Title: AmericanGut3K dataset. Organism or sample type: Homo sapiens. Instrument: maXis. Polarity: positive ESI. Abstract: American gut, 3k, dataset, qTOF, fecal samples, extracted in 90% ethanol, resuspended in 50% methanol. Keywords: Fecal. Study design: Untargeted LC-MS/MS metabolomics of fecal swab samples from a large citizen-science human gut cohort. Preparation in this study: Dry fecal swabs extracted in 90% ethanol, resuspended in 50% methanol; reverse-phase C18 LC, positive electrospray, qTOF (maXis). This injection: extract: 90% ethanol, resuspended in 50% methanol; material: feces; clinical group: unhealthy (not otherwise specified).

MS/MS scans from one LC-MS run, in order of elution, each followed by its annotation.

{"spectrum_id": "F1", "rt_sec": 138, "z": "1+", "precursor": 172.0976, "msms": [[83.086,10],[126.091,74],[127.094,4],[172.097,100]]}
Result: Main product ions: 126.091 C7H12NO+, 83.086 C6H11+. Likely formula C8H13NO3 ([M+H]+, ion C8H14NO3+). Confidence 0.99.

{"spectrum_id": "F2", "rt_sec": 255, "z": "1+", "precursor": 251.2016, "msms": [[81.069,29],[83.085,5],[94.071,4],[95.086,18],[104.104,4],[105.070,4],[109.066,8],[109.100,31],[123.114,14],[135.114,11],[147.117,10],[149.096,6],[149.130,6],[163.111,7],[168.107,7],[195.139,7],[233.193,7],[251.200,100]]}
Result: Assigned ions: 147.117 C11H15+, 109.100 C8H13+, 95.086 C7H11+, 81.069 C6H9+. The ion is C16H27O2+. Confidence 0.91.

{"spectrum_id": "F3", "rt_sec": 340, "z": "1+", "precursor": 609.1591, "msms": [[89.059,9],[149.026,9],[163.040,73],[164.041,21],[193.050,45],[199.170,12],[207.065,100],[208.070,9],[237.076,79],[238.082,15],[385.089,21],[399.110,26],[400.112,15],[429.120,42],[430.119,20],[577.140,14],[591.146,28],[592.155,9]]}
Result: Main product ions: 591.146 C31H27O12+, 429.120 C22H21O9+, 385.089 C20H17O8+, 237.076 C12H13O5+, 207.065 C11H11O4+, 193.050 C10H9O4+. Likely formula C31H28O13 ([M+H]+, ion C31H29O13+). Confidence 0.94.
